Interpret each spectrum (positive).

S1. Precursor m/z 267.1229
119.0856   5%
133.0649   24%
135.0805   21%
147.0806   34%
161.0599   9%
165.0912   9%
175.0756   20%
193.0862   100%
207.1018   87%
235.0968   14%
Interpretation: The ion is C14H19O5+. RT 8.3 min.

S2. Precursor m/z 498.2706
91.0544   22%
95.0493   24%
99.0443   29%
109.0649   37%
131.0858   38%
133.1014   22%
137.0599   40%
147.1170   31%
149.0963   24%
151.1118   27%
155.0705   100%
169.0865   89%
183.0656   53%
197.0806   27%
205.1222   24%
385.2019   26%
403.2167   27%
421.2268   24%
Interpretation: C25H40NO9+; most likely C25H36O9 as [M+NH4]+. No structure assigned. RT 7.5 min.

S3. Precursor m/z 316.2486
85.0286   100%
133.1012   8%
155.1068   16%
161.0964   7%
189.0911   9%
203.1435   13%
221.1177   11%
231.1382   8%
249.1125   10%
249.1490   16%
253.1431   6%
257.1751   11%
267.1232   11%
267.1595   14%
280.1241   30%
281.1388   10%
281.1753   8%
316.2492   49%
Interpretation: Fragments: 155.1068 C9H15O2+, 85.0286 C4H5O2+. The ion is C17H34NO4+. RT 7.6 min.

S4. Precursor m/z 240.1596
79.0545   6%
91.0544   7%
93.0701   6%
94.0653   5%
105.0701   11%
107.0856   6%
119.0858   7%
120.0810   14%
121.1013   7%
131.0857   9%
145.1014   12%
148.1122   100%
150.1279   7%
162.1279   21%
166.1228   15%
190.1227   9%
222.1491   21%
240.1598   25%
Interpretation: Fragments: 222.1491 C13H20NO2+, 148.1122 C10H14N+. The ion is C13H22NO3+. RT 8.3 min.

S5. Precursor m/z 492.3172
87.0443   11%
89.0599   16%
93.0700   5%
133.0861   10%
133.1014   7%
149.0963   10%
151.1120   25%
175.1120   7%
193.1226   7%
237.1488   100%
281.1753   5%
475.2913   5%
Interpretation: C24H46NO9+; most likely C24H42O9 as [M+NH4]+. No structure assigned. RT 7.7 min.
Chance of each structure for C24H42O9 [M+NH4]+: CCC=CCC1C(=O)CCC1CC(=O)OCCOCCOCCOCCOCCOCCO (in silico) 0.16; none of these 0.84

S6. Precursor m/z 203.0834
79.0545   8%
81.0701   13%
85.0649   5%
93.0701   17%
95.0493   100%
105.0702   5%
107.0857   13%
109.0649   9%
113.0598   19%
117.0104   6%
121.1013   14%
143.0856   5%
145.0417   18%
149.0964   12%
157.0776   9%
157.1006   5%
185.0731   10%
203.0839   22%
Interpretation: Fragments: 145.0417 C7H10ClO+, 113.0598 C6H9O2+, 95.0493 C6H7O+. The ion is C10H16ClO2+. RT 7.9 min.

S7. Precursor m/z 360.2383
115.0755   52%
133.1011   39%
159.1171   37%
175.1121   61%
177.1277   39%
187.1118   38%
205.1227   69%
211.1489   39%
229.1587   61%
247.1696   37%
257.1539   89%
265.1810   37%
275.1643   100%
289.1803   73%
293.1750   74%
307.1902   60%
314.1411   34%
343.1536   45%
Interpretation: C18H34NO6+; most likely C18H30O6 as [M+NH4]+. No structure assigned. RT 7.5 min.

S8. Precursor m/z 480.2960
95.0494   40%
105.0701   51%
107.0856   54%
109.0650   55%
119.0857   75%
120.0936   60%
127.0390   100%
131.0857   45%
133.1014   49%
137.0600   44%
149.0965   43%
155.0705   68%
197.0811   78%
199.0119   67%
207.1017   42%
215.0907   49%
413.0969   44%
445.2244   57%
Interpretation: The ion is C26H42NO7+. RT 8.2 min.

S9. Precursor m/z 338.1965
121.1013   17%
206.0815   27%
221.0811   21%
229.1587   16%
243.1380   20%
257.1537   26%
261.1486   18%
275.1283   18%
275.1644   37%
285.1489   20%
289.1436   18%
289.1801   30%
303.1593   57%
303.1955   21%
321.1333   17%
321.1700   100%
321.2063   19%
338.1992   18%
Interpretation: The ion is C18H28NO5+. RT 8.0 min.

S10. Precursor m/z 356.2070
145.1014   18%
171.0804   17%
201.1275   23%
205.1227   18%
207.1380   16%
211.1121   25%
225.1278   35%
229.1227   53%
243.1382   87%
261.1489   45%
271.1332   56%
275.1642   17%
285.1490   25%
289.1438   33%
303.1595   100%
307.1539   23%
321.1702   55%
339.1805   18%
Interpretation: Fragment formulas: 303.1595 C18H23O4+, 271.1332 C17H19O3+, 243.1382 C16H19O2+. C18H30NO6+; most likely C18H26O6 as [M+NH4]+. No structure assigned. RT 8.1 min.

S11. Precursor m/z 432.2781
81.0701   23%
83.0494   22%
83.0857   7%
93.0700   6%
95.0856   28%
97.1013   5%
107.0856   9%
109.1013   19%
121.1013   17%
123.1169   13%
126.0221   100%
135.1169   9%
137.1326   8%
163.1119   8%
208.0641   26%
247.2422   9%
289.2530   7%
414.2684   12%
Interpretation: Main product ions: 126.0221 C2H8NO3S+, 95.0856 C7H11+. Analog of FA 20:3 amide of taurine; mass difference +18.0106, +H2O. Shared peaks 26, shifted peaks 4. Ion formula C22H42NO5S+. The formula is firmer than the structure. RT 8.1 min.

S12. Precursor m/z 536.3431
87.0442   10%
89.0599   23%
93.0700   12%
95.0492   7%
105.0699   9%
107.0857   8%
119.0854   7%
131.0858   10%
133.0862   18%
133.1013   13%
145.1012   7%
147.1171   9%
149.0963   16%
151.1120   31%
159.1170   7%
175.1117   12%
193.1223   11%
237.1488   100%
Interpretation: Main product ions: 237.1488 C14H21O3+, 151.1120 C10H15O+, 89.0599 C4H9O2+. C26H50NO10+; most likely C26H46O10 as [M+NH4]+. No structure assigned. RT 7.8 min.
Chance of each structure for C26H46O10 [M+NH4]+: CCC=CCC1C(=O)CCC1CC(=O)OCCOCCOCCOCCOCCOCCOCCO (in silico) 0.16; none of these 0.84

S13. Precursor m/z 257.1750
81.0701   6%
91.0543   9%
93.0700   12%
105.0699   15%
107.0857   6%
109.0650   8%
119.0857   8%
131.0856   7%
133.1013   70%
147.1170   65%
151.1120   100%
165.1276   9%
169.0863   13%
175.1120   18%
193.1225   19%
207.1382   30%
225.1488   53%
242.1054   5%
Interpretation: C14H25O4+; most likely C14H24O4 as [M+H]+. No structure assigned. Class: Fatty Acyls. RT 8.0 min.

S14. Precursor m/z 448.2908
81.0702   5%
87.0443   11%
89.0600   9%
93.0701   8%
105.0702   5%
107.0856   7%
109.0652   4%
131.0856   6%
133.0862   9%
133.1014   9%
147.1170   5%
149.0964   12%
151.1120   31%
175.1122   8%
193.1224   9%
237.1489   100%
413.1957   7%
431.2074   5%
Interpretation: Main product ions: 237.1489 C14H21O3+, 193.1224 C12H17O2+, 151.1120 C10H15O+, 87.0443 C4H7O2+. C22H42NO8+; most likely C22H38O8 as [M+NH4]+. No structure assigned. RT 7.6 min.
Chance of each structure for C22H38O8 [M+NH4]+: CCC=CCC1C(=O)CCC1CC(=O)OCCOCCOCCOCCOCCO (in silico) 0.13; none of these 0.87

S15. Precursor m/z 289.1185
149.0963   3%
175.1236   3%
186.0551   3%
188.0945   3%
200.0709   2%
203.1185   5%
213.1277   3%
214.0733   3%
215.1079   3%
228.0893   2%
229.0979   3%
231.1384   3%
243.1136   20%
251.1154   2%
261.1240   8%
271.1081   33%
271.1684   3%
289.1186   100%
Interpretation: Assigned ions: 271.1081 C15H15N2O3+, 261.1240 C14H17N2O3+, 243.1136 C14H15N2O2+. C15H17N2O4+; most likely C15H16N2O4 as [M+H]+. No structure assigned. RT 7.5 min.

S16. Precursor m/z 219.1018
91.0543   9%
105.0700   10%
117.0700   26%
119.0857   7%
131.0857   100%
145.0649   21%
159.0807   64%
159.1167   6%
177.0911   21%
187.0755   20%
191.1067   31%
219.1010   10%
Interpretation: Peaks explained: 191.1067 C12H15O2+, 159.0807 C11H11O+, 145.0649 C10H9O+, 117.0700 C9H9+. The ion is C13H15O3+. RT 7.9 min.

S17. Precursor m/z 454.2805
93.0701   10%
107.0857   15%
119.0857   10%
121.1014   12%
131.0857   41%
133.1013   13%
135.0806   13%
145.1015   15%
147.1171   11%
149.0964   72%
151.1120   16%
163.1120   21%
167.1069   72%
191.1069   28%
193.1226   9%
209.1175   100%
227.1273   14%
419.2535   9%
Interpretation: C24H40NO7+; most likely C24H36O7 as [M+NH4]+. No structure assigned. RT 8.1 min.

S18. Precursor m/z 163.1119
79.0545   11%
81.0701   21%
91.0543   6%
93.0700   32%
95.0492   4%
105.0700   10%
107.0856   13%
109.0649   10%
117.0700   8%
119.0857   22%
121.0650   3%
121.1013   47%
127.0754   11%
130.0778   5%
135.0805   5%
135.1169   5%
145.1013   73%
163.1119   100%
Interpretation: Main product ions: 119.0857 C9H11+, 107.0856 C8H11+, 105.0700 C8H9+, 93.0700 C7H9+, 81.0701 C6H9+, 79.0545 C6H7+. The ion is C11H15O+. RT 7.7 min.

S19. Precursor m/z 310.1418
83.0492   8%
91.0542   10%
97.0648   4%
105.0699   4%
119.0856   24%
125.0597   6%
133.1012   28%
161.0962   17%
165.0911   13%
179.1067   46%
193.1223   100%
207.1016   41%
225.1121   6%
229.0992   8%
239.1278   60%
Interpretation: Fragments: 193.1223 C12H17O2+, 179.1067 C11H15O2+, 161.0962 C11H13O+, 119.0856 C9H11+. The ion is C13H25ClNO5+. RT 7.6 min.

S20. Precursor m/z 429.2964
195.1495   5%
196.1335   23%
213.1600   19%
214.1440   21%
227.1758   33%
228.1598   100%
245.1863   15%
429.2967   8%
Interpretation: Peaks explained: 245.1863 C12H25N2O3+, 228.1598 C12H22NO3+, 227.1758 C12H23N2O2+, 214.1440 C11H20NO3+, 213.1600 C11H21N2O2+, 196.1335 C11H18NO2+. C22H41N2O6+; most likely C22H40N2O6 as [M+H]+. No structure assigned. Class: Fatty Acyls. RT 8.2 min.

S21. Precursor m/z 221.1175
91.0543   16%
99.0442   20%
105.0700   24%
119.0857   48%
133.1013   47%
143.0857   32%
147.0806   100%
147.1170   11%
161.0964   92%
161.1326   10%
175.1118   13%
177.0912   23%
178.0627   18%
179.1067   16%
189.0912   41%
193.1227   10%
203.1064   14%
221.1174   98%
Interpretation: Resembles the [M+H-2H2O]+ spectrum of artemisinin (CC1CCC2C(C)C(=O)OC3OC4(C)CCC1C32OO4, m/z 247.1329); the precursor differs by -C2H2. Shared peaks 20, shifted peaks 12. Ion formula C13H17O3+. The scaffold is a hypothesis. RT 7.9 min.

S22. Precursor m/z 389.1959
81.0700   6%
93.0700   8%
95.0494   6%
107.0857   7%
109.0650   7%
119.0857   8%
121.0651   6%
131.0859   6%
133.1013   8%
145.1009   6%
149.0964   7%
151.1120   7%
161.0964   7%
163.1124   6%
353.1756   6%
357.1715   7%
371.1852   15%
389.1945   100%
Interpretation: Fragments: 371.1852 C22H27O5+, 119.0857 C9H11+, 93.0700 C7H9+. The ion is C22H29O6+. RT 8.1 min.

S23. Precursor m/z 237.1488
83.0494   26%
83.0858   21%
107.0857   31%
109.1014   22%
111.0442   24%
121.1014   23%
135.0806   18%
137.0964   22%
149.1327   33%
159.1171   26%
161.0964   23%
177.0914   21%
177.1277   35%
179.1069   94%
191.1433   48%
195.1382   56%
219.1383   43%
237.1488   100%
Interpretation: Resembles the [M+H-2H2O]+ spectrum of Dihydroartemisinin (CC1CCC2C(C)C(O)OC3OC4(C)CCC1C32OO4, m/z 249.1485); the precursor differs by -C. (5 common, 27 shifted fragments) That gives C14H21O3+. Treat the relationship as a lead only. RT 8.2 min.

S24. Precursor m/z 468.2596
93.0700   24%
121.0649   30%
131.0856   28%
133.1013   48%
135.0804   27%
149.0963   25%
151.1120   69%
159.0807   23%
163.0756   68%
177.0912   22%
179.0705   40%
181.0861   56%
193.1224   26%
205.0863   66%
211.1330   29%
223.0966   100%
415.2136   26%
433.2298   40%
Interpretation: C24H38NO8+; most likely C24H34O8 as [M+NH4]+. No structure assigned. RT 7.8 min.

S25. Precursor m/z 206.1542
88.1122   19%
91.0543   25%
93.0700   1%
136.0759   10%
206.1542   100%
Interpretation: C13H20NO+; most likely C13H19NO as [M+H]+. No structure assigned. Class: Benzene and substituted derivatives. RT 8.3 min.
Chance of each structure for C13H19NO [M+H]+: N-pentyl-2-phenylacetamide, CCCCCNC(=O)Cc1ccccc1 0.09; N-(2-methylbutyl)-2-phenylacetamide, CCC(C)CNC(=O)Cc1ccccc1 0.07; none of these 0.84

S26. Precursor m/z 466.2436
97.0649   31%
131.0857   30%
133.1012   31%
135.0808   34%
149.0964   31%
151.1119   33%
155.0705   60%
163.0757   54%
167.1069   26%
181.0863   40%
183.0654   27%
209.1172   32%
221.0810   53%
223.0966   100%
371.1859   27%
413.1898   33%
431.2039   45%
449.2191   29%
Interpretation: C24H36NO8+; most likely C24H32O8 as [M+NH4]+. No structure assigned. RT 8.1 min.

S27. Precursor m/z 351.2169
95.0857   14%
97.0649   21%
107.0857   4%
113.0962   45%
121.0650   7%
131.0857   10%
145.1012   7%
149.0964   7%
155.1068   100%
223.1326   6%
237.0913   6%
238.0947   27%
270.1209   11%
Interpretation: Fragment formulas: 155.1068 C9H15O2+, 113.0962 C7H13O+, 97.0649 C6H9O+. The ion is C20H31O5+. RT 8.4 min.

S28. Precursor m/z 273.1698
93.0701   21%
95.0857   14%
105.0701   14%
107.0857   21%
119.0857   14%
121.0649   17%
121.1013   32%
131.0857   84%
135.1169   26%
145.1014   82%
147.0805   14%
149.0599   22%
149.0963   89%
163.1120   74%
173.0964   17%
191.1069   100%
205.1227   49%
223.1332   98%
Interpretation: Fragment formulas: 223.1332 C13H19O3+, 191.1069 C12H15O2+. C14H25O5+; most likely C14H24O5 as [M+H]+. No structure assigned. RT 8.1 min.

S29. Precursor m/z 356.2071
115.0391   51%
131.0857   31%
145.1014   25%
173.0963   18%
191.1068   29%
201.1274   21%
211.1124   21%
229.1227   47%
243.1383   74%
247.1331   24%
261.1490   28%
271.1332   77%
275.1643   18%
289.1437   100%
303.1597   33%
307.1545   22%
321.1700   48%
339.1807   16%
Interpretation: Main product ions: 289.1437 C17H21O4+, 271.1332 C17H19O3+. C18H30NO6+; most likely C18H26O6 as [M+NH4]+. No structure assigned. RT 7.7 min.

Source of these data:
Source given for the study: Ocean Environmental Samples
Mass spectrometer: Q Exactive
Method: Q Exactive
Setting: ocean, CCE P2107 cruise
Project: 220420 CCEP2107JA EnvMetabOrbi
